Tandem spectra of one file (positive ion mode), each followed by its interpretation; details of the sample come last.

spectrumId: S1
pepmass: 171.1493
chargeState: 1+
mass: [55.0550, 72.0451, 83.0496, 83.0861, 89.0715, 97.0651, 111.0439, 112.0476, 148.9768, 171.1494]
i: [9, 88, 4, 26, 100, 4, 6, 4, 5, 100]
label: ["C4H7+", "C3H6NO+ (loss of C6H13N)", "C5H7O+ (loss of C4H12N2)", "C6H11+ (loss of C3H8N2O)", "C3H9N2O+ (loss of C6H10)", null, null, null, null, "precursor"]
ID: C9H19N2O+; most likely C9H18N2O as [M+H]+. No structure assigned. Elutes at 79 s.
Possible structures for C9H18N2O [M+H]+ (probability): 14% 3-Cyclohexyl-1,1-dimethylurea, CN(C)C(=O)NC1CCCCC1; 86% not listed

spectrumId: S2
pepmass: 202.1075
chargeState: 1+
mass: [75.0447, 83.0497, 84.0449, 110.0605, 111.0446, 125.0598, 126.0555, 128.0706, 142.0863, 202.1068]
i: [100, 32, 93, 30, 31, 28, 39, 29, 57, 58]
label: ["C3H7O2+", "C5H7O+", "C4H6NO+", "C6H8NO+ (loss of C3H8O3)", "C6H7O2+ (loss of C3H9NO2)", "C7H9O2+ (loss of C2H7NO2)", "C6H8NO2+ (loss of C3H8O2)", "C6H10NO2+ (loss of C3H6O2)", "C7H12NO2+ (loss of C2H4O2)", "precursor"]
ID: The ion is C9H16NO4+. Elutes at 82 s.

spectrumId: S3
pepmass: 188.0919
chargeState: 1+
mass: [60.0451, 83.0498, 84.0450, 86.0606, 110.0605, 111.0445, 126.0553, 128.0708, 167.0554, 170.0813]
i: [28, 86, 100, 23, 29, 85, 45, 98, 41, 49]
label: ["C2H6NO+", "C5H7O+", "C4H6NO+", "C4H8NO+", "C6H8NO+ (loss of C2H6O3)", "C6H7O2+ (loss of C2H7NO2)", "C6H8NO2+ (loss of C2H6O2)", "C6H10NO2+ (loss of C2H4O2)", null, "C8H12NO3+ (loss of H2O)"]
ID: The ion is C8H14NO4+. Class: Organooxygen compounds. Elutes at 82 s.

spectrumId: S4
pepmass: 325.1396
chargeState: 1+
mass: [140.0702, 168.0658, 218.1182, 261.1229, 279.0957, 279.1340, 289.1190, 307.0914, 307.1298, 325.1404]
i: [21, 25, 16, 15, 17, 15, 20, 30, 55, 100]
label: ["C7H10NO2+", "C8H10NO3+", "C13H16NO2+", null, null, "C14H19N2O4+ (loss of CH2O2)", "C15H17N2O4+ (loss of 2 H2O)", null, "C15H19N2O5+ (loss of H2O)", "precursor"]
ID: The ion is C15H21N2O6+. Elutes at 91 s.

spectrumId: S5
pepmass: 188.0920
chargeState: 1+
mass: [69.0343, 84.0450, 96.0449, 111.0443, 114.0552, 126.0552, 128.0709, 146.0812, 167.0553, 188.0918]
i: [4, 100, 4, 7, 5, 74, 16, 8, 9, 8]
label: [null, "C4H6NO+", null, "C6H7O2+ (loss of C2H7NO2)", "C5H8NO2+ (loss of C3H6O2)", "C6H8NO2+ (loss of C2H6O2)", "C6H10NO2+ (loss of C2H4O2)", "C6H12NO3+ (loss of C2H2O)", null, "precursor"]
ID: The ion is C8H14NO4+. Elutes at 75 s.

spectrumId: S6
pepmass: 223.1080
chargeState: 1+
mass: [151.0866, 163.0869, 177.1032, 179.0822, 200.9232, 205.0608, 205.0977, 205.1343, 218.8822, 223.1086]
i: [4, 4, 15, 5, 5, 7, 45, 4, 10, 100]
label: ["C8H11N2O+ (loss of C3H4O2)", "C9H11N2O+ (loss of C2H4O2)", "C10H13N2O+ (loss of CH2O2)", "C9H11N2O2+ (loss of C2H4O)", null, null, "C11H13N2O2+ (loss of H2O)", null, null, "precursor"]
ID: The ion is C11H15N2O3+. Elutes at 67 s.

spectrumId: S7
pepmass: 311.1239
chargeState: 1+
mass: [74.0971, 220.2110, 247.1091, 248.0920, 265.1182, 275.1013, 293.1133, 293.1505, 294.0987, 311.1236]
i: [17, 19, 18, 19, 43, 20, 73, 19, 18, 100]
label: ["C4H12N+", null, "C13H15N2O3+ (loss of CH2O2 + H2O)", "C13H14NO4+ (loss of CH5NO2)", "C13H17N2O4+ (loss of CH2O2)", null, "C14H17N2O5+ (loss of H2O)", null, "C14H16NO6+ (loss of NH3)", "precursor"]
ID: The ion is C14H19N2O6+. Elutes at 90 s.

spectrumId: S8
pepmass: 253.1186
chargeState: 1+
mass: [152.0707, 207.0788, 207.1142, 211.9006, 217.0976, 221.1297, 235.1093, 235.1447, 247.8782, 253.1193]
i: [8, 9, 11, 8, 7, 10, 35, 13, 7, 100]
label: ["C8H10NO2+", null, "C11H15N2O2+ (loss of CH2O2)", null, "C12H13N2O2+ (loss of 2 H2O)", null, "C12H15N2O3+ (loss of H2O)", null, null, "precursor"]
ID: The ion is C12H17N2O4+. Elutes at 68 s.
Possible structures for C12H16N2O4 [M+H]+ (probability): 17% 3-ethyl-2,5-pyrazinedipropanoic acid, CCc1nc(CCC(=O)O)cnc1CCC(=O)O; 83% not listed

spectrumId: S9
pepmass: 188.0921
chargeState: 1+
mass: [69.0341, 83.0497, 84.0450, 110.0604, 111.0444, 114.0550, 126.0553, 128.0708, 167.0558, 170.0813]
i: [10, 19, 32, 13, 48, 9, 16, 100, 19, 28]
label: ["C4H5O+", "C5H7O+", "C4H6NO+", "C6H8NO+ (loss of C2H6O3)", "C6H7O2+ (loss of C2H7NO2)", "C5H8NO2+ (loss of C3H6O2)", "C6H8NO2+ (loss of C2H6O2)", "C6H10NO2+ (loss of C2H4O2)", null, "C8H12NO3+ (loss of H2O)"]
ID: The ion is C8H14NO4+. May be an in-source fragment. Elutes at 70 s.

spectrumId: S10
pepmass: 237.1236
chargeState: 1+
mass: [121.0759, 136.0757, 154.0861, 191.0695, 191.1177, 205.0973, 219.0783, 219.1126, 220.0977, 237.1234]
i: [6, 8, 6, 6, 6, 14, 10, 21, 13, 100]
label: ["C7H9N2+", "C8H10NO+", "C8H12NO2+ (loss of C4H5NO)", null, "C11H15N2O+ (loss of CH2O2)", "C11H13N2O2+ (loss of CH4O)", null, "C12H15N2O2+ (loss of H2O)", "C12H14NO3+ (loss of NH3)", "precursor"]
ID: The ion is C12H17N2O3+. Elutes at 90 s.

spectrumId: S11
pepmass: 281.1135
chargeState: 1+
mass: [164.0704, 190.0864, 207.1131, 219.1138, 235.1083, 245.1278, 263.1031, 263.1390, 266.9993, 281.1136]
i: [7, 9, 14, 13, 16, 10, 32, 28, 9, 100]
label: ["C9H10NO2+", "C11H12NO2+ (loss of C2H5NO3)", "C11H15N2O2+ (loss of C2H2O3)", "C12H15N2O2+ (loss of CH2O3)", "C12H15N2O3+ (loss of CH2O2)", null, "C13H15N2O4+ (loss of H2O)", null, null, "precursor"]
ID: The ion is C13H17N2O5+. Elutes at 77 s.

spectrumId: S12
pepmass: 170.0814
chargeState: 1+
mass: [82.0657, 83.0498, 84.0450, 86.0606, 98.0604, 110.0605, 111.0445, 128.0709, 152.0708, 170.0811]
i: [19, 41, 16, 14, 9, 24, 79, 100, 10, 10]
label: ["C5H8N+ (loss of C3H4O3)", "C5H7O+ (loss of C3H5NO2)", "C4H6NO+ (loss of C4H6O2)", "C4H8NO+ (loss of C4H4O2)", "C5H8NO+ (loss of C3H4O2)", "C6H8NO+ (loss of C2H4O2)", "C6H7O2+ (loss of C2H5NO)", "C6H10NO2+ (loss of C2H2O)", "C8H10NO2+ (loss of H2O)", "precursor"]
ID: The ion is C8H12NO3+. May be an in-source fragment. Elutes at 70 s.

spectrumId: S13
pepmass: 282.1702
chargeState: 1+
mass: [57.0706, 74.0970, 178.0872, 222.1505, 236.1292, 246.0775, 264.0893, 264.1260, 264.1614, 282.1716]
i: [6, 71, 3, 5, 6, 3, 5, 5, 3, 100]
label: ["C4H9+", "C4H12N+", "C10H12NO2+", "C13H20NO2+ (loss of C2H4O2)", "C13H18NO3+ (loss of C2H6O)", null, null, null, null, "precursor"]
ID: The ion is C15H24NO4+. Elutes at 83 s.

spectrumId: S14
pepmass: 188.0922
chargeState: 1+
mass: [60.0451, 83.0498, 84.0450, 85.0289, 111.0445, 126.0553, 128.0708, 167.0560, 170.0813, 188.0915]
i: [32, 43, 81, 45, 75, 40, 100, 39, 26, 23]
label: ["C2H6NO+", "C5H7O+", "C4H6NO+", "C4H5O2+", "C6H7O2+ (loss of C2H7NO2)", "C6H8NO2+ (loss of C2H6O2)", "C6H10NO2+ (loss of C2H4O2)", null, "C8H12NO3+ (loss of H2O)", "precursor"]
ID: The ion is C8H14NO4+. Class: Organooxygen compounds. Elutes at 53 s.

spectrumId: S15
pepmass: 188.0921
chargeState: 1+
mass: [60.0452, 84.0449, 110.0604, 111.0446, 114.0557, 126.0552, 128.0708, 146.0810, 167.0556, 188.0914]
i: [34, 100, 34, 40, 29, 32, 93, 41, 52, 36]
label: ["C2H6NO+", "C4H6NO+", "C6H8NO+ (loss of C2H6O3)", "C6H7O2+ (loss of C2H7NO2)", "C5H8NO2+ (loss of C3H6O2)", "C6H8NO2+ (loss of C2H6O2)", "C6H10NO2+ (loss of C2H4O2)", "C6H12NO3+ (loss of C2H2O)", null, "precursor"]
ID: The ion is C8H14NO4+. Class: Organooxygen compounds. Elutes at 64 s.

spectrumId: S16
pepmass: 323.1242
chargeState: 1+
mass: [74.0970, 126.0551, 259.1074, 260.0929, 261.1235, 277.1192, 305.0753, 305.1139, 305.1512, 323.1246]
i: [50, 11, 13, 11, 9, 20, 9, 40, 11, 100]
label: ["C4H12N+", "C6H8NO2+", null, "C14H14NO4+ (loss of CH5NO2)", "C14H17N2O3+ (loss of CH2O3)", "C14H17N2O4+ (loss of CH2O2)", null, "C15H17N2O5+ (loss of H2O)", null, "precursor"]
ID: Best ion formula, uncertain: C15H19N2O6+. Elutes at 75 s.

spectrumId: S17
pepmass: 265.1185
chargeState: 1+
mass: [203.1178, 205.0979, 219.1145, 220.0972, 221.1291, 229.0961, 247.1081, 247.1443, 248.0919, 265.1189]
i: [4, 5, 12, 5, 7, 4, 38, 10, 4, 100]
label: ["C12H15N2O+ (loss of CH2O3)", "C11H13N2O2+ (loss of C2H4O2)", "C12H15N2O2+ (loss of CH2O2)", "C12H14NO3+ (loss of CH3NO)", "C12H17N2O2+ (loss of CO2)", null, "C13H15N2O3+ (loss of H2O)", null, "C13H14NO4+ (loss of NH3)", "precursor"]
ID: The ion is C13H17N2O4+. Elutes at 88 s.

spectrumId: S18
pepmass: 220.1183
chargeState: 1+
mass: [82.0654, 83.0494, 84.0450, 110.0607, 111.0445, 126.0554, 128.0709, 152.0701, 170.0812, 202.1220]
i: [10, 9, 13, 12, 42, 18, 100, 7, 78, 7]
label: ["C5H8N+", "C5H7O+", "C4H6NO+", "C6H8NO+", "C6H7O2+", "C6H8NO2+ (loss of C3H10O3)", "C6H10NO2+ (loss of C3H8O3)", "C8H10NO2+ (loss of CH8O3)", "C8H12NO3+ (loss of CH6O2)", null]
ID: C9H18NO5+; most likely C9H17NO5 as [M+H]+. No structure assigned. Elutes at 70 s.

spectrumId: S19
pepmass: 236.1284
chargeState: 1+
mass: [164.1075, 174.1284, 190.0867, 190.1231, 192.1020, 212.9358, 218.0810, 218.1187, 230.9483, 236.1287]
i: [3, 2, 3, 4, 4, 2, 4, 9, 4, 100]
label: ["C10H14NO+ (loss of C3H4O2)", "C12H16N+ (loss of CH2O3)", "C11H12NO2+ (loss of C2H6O)", "C12H16NO+ (loss of CH2O2)", "C11H14NO2+ (loss of C2H4O)", null, null, "C13H16NO2+ (loss of H2O)", null, "precursor"]
ID: The ion is C13H18NO3+. Elutes at 65 s.

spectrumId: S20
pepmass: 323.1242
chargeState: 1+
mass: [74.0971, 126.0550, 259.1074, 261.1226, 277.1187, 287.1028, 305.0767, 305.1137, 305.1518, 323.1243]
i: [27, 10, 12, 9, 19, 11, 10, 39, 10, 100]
label: ["C4H12N+", "C6H8NO2+", null, null, "C14H17N2O4+ (loss of CH2O2)", "C15H15N2O4+ (loss of 2 H2O)", null, "C15H17N2O5+ (loss of H2O)", null, "precursor"]
ID: Best ion formula, uncertain: C15H19N2O6+. Elutes at 70 s.

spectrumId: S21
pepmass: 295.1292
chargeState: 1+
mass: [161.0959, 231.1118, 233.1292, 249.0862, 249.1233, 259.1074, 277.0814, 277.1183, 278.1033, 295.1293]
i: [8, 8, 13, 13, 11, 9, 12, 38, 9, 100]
label: ["C11H13O+", null, "C13H17N2O2+ (loss of CH2O3)", null, "C13H17N2O3+ (loss of CH2O2)", null, null, "C14H17N2O4+ (loss of H2O)", "C14H16NO5+ (loss of NH3)", "precursor"]
ID: The ion is C14H19N2O5+. Elutes at 84 s.

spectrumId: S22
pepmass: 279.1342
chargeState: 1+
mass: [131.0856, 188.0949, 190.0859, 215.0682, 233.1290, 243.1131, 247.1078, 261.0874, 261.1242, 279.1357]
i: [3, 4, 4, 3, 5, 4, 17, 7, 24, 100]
label: ["C10H11+", "C11H12N2O+•", "C11H12NO2+ (loss of C3H7NO2)", null, "C13H17N2O2+ (loss of CH2O2)", "C14H15N2O2+ (loss of 2 H2O)", "C13H15N2O3+ (loss of CH4O)", null, "C14H17N2O3+ (loss of H2O)", "precursor"]
ID: Best ion formula, uncertain: C14H19N2O4+. Elutes at 91 s.

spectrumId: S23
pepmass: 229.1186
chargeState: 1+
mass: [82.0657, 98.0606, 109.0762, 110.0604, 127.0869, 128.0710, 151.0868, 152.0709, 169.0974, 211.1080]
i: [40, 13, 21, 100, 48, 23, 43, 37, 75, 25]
label: ["C5H8N+", "C5H8NO+", "C6H9N2+", "C6H8NO+", "C6H11N2O+", "C6H10NO2+", "C8H11N2O+ (loss of C2H6O3)", "C8H10NO2+ (loss of C2H7NO2)", "C8H13N2O2+ (loss of C2H4O2)", "C10H15N2O3+ (loss of H2O)"]
ID: The ion is C10H17N2O4+. Elutes at 70 s.
Possible structures for C10H18N2O5 [M+H-H2O]+ (probability): 5% CC(=O)NC1C(O)OC(C)C(O)C1NC(C)=O; 5% 2,4-diacetamido-2,4,6-trideoxy-altrose, CC(=O)NC1C(C)OC(O)C(NC(C)=O)C1O; 90% not listed

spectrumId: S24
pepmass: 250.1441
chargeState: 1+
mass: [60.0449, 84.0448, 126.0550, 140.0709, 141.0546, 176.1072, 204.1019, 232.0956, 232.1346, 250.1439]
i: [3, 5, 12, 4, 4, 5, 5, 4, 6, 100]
label: ["C2H6NO+", "C4H6NO+", "C6H8NO2+", "C7H10NO2+", "C7H9O3+", "C11H14NO+ (loss of C3H6O2)", "C12H14NO2+ (loss of C2H6O)", null, "C14H18NO2+ (loss of H2O)", "precursor"]
ID: The ion is C14H20NO3+. Elutes at 72 s.

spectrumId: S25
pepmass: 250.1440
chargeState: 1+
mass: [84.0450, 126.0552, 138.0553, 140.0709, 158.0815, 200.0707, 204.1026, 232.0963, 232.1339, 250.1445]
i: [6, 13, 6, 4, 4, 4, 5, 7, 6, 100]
label: ["C4H6NO+", "C6H8NO2+", "C7H8NO2+", "C7H10NO2+", "C7H12NO3+ (loss of C7H8)", null, "C12H14NO2+ (loss of C2H6O)", null, "C14H18NO2+ (loss of H2O)", "precursor"]
ID: The ion is C14H20NO3+. Elutes at 77 s.

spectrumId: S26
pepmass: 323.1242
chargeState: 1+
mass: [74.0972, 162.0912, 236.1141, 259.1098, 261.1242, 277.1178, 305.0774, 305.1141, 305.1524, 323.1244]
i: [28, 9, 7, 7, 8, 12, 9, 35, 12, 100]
label: ["C4H12N+", "C10H12NO+", null, null, "C14H17N2O3+ (loss of CH2O3)", null, null, "C15H17N2O5+ (loss of H2O)", null, "precursor"]
ID: The ion is C15H19N2O6+. Elutes at 64 s.

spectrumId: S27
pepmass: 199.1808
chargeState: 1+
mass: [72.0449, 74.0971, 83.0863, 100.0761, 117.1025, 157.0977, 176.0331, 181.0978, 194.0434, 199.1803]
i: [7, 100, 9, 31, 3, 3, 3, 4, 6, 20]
label: ["C3H6NO+", "C4H12N+", "C6H11+", "C5H10NO+ (loss of C6H13N)", null, null, null, null, null, "precursor"]
ID: C11H23N2O+; most likely C11H22N2O as [M+H]+. No structure assigned. Class: Organic carbonic acids and derivatives. Elutes at 65 s.
Possible structures for C11H22N2O [M+H]+ (probability): 20% 3-cyclohexyl-1,1-diethylurea, CCN(CC)C(=O)NC1CCCCC1; 80% not listed

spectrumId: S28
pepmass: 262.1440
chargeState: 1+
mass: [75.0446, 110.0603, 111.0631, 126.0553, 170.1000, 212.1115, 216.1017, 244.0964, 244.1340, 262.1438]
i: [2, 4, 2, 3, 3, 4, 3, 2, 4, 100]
label: ["C3H7O2+", "C6H8NO+", null, "C6H8NO2+", null, null, "C13H14NO2+ (loss of C2H6O)", null, "C15H18NO2+ (loss of H2O)", "precursor"]
ID: The ion is C15H20NO3+. Elutes at 92 s.

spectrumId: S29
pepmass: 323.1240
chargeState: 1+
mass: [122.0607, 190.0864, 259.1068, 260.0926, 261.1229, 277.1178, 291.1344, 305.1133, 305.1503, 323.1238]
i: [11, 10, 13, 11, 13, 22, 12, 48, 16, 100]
label: ["C7H8NO+", "C11H12NO2+", "C11H17NO6+•", "C14H14NO4+ (loss of CH5NO2)", null, null, null, "C15H17N2O5+ (loss of H2O)", null, "precursor"]
ID: The ion is C15H19N2O6+. Elutes at 92 s.

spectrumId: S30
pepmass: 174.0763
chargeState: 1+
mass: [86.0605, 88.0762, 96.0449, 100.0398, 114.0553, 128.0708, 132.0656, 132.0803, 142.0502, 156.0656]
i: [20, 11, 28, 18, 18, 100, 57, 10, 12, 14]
label: ["C4H8NO+ (loss of C3H4O3)", "C4H10NO+ (loss of C3H2O3)", "C5H6NO+ (loss of C2H6O3)", "C4H6NO2+ (loss of C3H6O2)", "C5H8NO2+ (loss of C2H4O2)", "C6H10NO2+ (loss of CH2O2)", "C5H10NO3+ (loss of C2H2O)", null, "C6H8NO3+ (loss of CH4O)", "C7H10NO3+ (loss of H2O)"]
ID: C7H12NO4+; most likely C7H11NO4 as [M+H]+. No structure assigned. Elutes at 82 s.

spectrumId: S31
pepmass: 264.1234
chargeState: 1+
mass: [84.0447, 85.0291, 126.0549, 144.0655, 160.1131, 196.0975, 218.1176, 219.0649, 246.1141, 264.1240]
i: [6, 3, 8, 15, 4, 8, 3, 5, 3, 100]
label: ["C4H6NO+", "C4H5O2+", "C6H8NO2+", "C6H10NO3+", "C11H14N+", "C10H14NO3+ (loss of C4H4O)", "C13H16NO2+ (loss of CH2O2)", null, "C14H16NO3+ (loss of H2O)", "precursor"]
ID: C14H18NO4+; most likely C14H17NO4 as [M+H]+. No structure assigned. Elutes at 70 s.

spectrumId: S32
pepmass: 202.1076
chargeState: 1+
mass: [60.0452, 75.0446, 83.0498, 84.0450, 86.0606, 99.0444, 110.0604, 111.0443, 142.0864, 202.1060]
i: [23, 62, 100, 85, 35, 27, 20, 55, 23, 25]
label: ["C2H6NO+", "C3H7O2+", "C5H7O+", "C4H6NO+", "C4H8NO+", "C5H7O2+", "C6H8NO+ (loss of C3H8O3)", "C6H7O2+ (loss of C3H9NO2)", "C7H12NO2+ (loss of C2H4O2)", "precursor"]
ID: The ion is C9H16NO4+. Elutes at 74 s.

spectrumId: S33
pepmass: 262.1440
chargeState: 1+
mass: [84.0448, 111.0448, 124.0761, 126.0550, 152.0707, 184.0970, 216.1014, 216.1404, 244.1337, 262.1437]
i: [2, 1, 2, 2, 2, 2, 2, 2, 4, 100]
label: ["C4H6NO+", "C6H7O2+", "C7H10NO+", "C6H8NO2+", "C8H10NO2+", "C9H14NO3+ (loss of C6H6)", null, null, "C15H18NO2+ (loss of H2O)", "precursor"]
ID: The ion is C15H20NO3+. Elutes at 80 s.

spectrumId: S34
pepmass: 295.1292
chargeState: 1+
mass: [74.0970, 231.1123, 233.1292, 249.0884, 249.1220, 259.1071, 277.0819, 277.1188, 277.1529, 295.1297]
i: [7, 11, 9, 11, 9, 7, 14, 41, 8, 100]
label: ["C4H12N+", null, "C13H17N2O2+ (loss of CH2O3)", "C12H13N2O4+ (loss of C2H6O)", null, null, null, "C14H17N2O4+ (loss of H2O)", null, "precursor"]
ID: The ion is C14H19N2O5+. Elutes at 67 s.

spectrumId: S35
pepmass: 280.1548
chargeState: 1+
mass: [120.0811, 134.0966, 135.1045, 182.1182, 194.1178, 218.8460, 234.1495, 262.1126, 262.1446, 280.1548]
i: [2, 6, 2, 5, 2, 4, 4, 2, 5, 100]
label: ["C8H10N+", "C9H12N+", "C9H13N+•", "C10H16NO2+ (loss of C5H6O2)", "C11H16NO2+ (loss of C4H6O2)", null, "C14H20NO2+ (loss of CH2O2)", null, "C15H20NO3+ (loss of H2O)", "precursor"]
ID: The ion is C15H22NO4+. Elutes at 63 s.

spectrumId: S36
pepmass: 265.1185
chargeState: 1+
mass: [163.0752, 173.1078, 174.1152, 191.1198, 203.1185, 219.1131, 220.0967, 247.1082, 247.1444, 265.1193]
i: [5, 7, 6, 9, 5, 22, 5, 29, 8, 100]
label: ["C10H11O2+", "C11H13N2+ (loss of C2H4O4)", "C11H14N2+•", null, "C12H15N2O+ (loss of CH2O3)", "C12H15N2O2+ (loss of CH2O2)", "C12H14NO3+ (loss of CH3NO)", "C13H15N2O3+ (loss of H2O)", null, "precursor"]
ID: The ion is C13H17N2O4+. May be an in-source fragment. Elutes at 82 s.

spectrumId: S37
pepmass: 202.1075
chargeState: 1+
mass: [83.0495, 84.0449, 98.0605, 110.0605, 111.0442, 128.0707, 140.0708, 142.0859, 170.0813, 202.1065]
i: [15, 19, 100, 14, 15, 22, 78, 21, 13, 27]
label: ["C5H7O+", "C4H6NO+", "C5H8NO+", "C6H8NO+ (loss of C3H8O3)", "C6H7O2+ (loss of C3H9NO2)", "C6H10NO2+ (loss of C3H6O2)", "C7H10NO2+ (loss of C2H6O2)", "C7H12NO2+ (loss of C2H4O2)", "C8H12NO3+ (loss of CH4O)", "precursor"]
ID: The ion is C9H16NO4+. Elutes at 87 s.

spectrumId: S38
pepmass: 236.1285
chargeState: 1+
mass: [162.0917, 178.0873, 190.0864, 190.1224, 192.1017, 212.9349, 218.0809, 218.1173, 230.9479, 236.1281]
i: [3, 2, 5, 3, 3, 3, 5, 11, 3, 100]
label: ["C10H12NO+ (loss of C3H6O2)", "C10H12NO2+ (loss of C3H6O)", "C11H12NO2+ (loss of C2H6O)", "C12H16NO+ (loss of CH2O2)", "C11H14NO2+ (loss of C2H4O)", null, null, "C13H16NO2+ (loss of H2O)", null, "precursor"]
ID: The ion is C13H18NO3+. Elutes at 71 s.

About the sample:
Source given for the study: environmental samples
Mass spectrometer: Q Exactive HF
Preparation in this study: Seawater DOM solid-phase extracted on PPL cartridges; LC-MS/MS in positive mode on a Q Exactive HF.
Run details: material: seawater dissolved organic matter; extract: PPL solid-phase extraction; setting: incubation experiment E3; method: LC-MS/MS positive mode, Q Exactive HF
Data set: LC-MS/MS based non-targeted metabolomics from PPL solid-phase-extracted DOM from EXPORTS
